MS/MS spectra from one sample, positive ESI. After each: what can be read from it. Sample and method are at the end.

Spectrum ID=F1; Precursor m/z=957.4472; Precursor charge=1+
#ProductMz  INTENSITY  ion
107.048  257  C7H7O+
133.064  72  C9H9O+
161.100  78
177.113  102
187.109  213
188.116  103
281.153  999  C19H21O2+
282.160  220  C19H22O2+•
299.163  534  C19H23O3+
300.170  79
317.173  546  C19H25O4+
318.173  94
319.184  68
615.166  60
Result: The ion is C50H69O18+. Confidence 0.94. RT = 4.0 min.
Ranked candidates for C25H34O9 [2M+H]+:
- OCC1OC(OC(CCc2ccc(O)cc2)CC(O)CCc2ccc(O)cc2)C(O)C(O)C1O: 0.30
- not listed: 0.70

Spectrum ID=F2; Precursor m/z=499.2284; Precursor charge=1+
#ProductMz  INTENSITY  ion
139.074  11
259.093  220  C13H16NaO4+
260.097  27
261.109  999  C13H18NaO4+
262.111  115
263.116  22
Result: The ion is C26H36NaO8+. Confidence 0.94. RT = 5.0 min

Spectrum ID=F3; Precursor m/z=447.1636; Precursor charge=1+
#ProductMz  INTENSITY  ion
105.033  381  C7H5O+
106.038  62
123.116  34
149.023  348  C8H5O3+
149.059  999  C9H9O2+
149.106  26
150.031  26
150.063  138
229.064  96  C17H9O+
233.078  47
257.119  26
281.942  27
326.720  27
327.137  30
Result: The ion is C23H27O9+. This ion alone may not settle the call. Confidence 0.94. RT = 5.4 min

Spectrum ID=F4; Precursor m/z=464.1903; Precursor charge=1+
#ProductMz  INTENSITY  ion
105.032  188  C7H5O+
139.112  29
149.023  262  C8H5O3+
149.059  999  C9H9O2+
150.028  35
150.065  131
167.030  27
193.048  50  C10H9O4+
193.083  22
227.127  19
281.099  29
317.154  20
355.112  18
368.967  20
Result: Likely formula C23H26O9 ([M+NH4]+, ion C23H30NO9+). Class: Benzene and substituted derivatives. Confidence 0.94. RT = 5.5 min.
Ranked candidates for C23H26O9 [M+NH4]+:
- O=C(OCCOCCOC(=O)c1ccccc1C(=O)OCCOCCO)c1ccccc1 (in silico): 0.23
- not listed: 0.77

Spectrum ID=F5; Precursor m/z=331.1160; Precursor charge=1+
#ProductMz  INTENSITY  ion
105.034  640  C7H5O+
106.037  42
109.072  25
117.066  22
121.027  415  C7H5O2+
122.034  37
149.059  999  C9H9O2+
149.098  19
150.061  126
164.115  19
165.055  385  C9H9O3+
166.059  35
209.065  25
215.020  42
Result: Likely formula C18H18O6 ([M+H]+, ion C18H19O6+). Class: Benzene and substituted derivatives. Confidence 0.97. RT = 5.6 min.
Ranked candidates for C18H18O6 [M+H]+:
- O=C(OCCOCCOC(=O)c1ccc(O)cc1)c1ccccc1 (in silico): 0.17
- O=C(OCCOCCOC(=O)c1ccccc1O)c1ccccc1 (in silico): 0.06
- not listed: 0.77

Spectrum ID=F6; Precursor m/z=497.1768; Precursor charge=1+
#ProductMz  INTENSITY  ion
113.065  16
131.087  14
157.085  25  C8H13O3+
233.077  484  C11H14NaO4+
234.081  37
261.107  93
277.067  14
305.101  20  C16H17O6+
337.061  12
375.141  16
381.095  394  C19H18NaO7+
382.094  37
383.098  21
497.176  999  C25H30NaO9+ precursor
Result: Likely formula C25H30O9 ([M+Na]+, ion C25H30NaO9+). Class: Benzene and substituted derivatives. Confidence 0.90. RT = 5.9 min

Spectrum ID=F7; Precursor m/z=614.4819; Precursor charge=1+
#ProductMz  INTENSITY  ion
89.060  310  C4H9O2+
117.090  95  C6H13O2+
133.086  999  C6H13O3+
177.112  596  C8H17O4+
221.138  163  C10H21O5+
271.261  98
315.286  89
319.223  390
327.202  108  C14H31O8+
399.363  65
415.251  159  C18H39O10+
597.456  350  C31H65O10+ (NH3 lost)
598.460  130
614.484  198  C31H68NO10+ precursor
Result: Likely formula C31H64O10 ([M+NH4]+, ion C31H68NO10+). Confidence 0.98. RT = 7.5 min.
Ranked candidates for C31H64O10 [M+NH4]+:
- CCCCCCCCCCCCCOCCOCCOCCOCCOCCOCCOCCOCCOCCO: 0.16
- CC(C)CCCCCCCCCCOCCOCCOCCOCCOCCOCCOCCOCCOCCO: 0.05
- not listed: 0.79

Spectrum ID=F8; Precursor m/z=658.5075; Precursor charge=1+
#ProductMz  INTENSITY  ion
89.060  286  C4H9O2+
117.091  94  C6H13O2+
133.085  999  C6H13O3+
134.088  66
177.112  558  C8H17O4+
183.209  133
221.137  170  C10H21O5+
271.262  80  C17H35O2+
315.287  124
365.134  92
459.281  180
641.482  297  C33H69O11+ (NH3 lost)
642.482  104
658.507  329  C33H72NO11+ precursor
Result: Likely formula C33H68O11 ([M+NH4]+, ion C33H72NO11+). Class: Organooxygen compounds. Confidence 0.92. RT = 7.5 min.
Ranked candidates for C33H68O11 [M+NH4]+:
- C13-Alcohol-10-ethoxylate, CCCCCCCCCCCCCOCCOCCOCCOCCOCCOCCOCCOCCOCCOCCO: 0.18
- CC(C)CCCCCCCCCCOCCOCCOCCOCCOCCOCCOCCOCCOCCOCCO: 0.07
- not listed: 0.75

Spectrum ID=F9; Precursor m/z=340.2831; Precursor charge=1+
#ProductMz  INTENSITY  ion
93.068  187
105.033  784  C7H5O+
109.103  114
133.103  145
145.016  126
154.122  109  C9H16NO+
161.065  128
163.071  183
172.131  114
280.262  999  C18H34NO+ (C2H4O2 lost)
281.264  204
298.274  683  C18H36NO2+ (C2H2O lost)
299.276  275
321.225  192
Result: The ion is C20H38NO3+. Confidence 0.99. RT = 7.9 min

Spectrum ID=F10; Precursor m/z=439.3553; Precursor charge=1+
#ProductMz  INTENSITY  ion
121.102  86  C9H13+
133.102  73
135.081  69
135.116  91  C10H15+
137.130  60
147.116  110  C11H15+
149.095  123  C10H13O+
151.111  68  C10H15O+
177.125  60
233.151  62
233.189  58  C16H25O+
287.236  128  C20H31O+
301.216  82  C20H29O2+
439.355  999  C30H47O2+ precursor
Result: The ion is C30H47O2+. Confidence 0.99. RT = 9.6 min

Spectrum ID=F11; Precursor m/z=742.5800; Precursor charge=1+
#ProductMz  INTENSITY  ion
250.250  104
262.252  999  C18H32N+
263.254  137
280.263  87  C18H34NO+
300.287  118  C18H38NO2+
309.278  353  C20H37O2+
532.510  95
544.508  303  C36H66NO2+
545.507  132  C40H65+
546.521  106  C36H68NO2+
562.515  191  C36H68NO3+
563.519  93
724.567  95  C42H78NO8+ (H2O lost)
739.573  59
Result: Likely formula C42H79NO9 ([M+H]+, ion C42H80NO9+). Class: Sphingolipids. Confidence 0.97. RT = 10.9 min

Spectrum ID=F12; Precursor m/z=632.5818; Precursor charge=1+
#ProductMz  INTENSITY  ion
283.261  999  C18H35O2+
284.265  176
285.267  25
307.260  19
317.171  182
318.175  46
345.203  54
346.203  18
628.753  22
629.096  58
629.426  42
629.473  41
629.769  45
630.478  23
Result: Likely formula C37H74O6 ([M+NH4]+, ion C37H78NO6+). Class: Fatty Acyls. Confidence 0.97. RT = 11.6 min.
Ranked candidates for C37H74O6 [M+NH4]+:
- CCCCCCCCCCCCCCCC(=O)OCCOCCOCCOCCOCCCCCCCCCCCCC: 0.50
- not listed: 0.50

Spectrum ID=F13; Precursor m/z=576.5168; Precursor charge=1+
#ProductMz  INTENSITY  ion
133.100  28
135.114  27
175.139  26
227.199  999  C14H27O2+
228.204  176
255.215  30
261.107  61
261.147  51
262.148  72
291.194  115
321.240  28
337.100  78
365.131  46
558.477  26
Result: Likely formula C33H66O6 ([M+NH4]+, ion C33H70NO6+). Class: Fatty Acyls. Confidence 0.91. RT = 11.6 min.
Ranked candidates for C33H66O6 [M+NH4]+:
- 2-[2-[2-(2-tridecoxyethoxy)ethoxy]ethoxy]ethyl dodecanoate, CCCCCCCCCCCCCOCCOCCOCCOCCOC(=O)CCCCCCCCCCC: 0.51
- not listed: 0.49

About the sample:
Organism or sample type: Homo sapiens
Instrument: maXis
Study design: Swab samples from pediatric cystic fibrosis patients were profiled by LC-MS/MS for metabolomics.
Method: maXis LC-MS/MS
Clinical group: pediatric cystic fibrosis
Title: Pediatric CF samples
Accession: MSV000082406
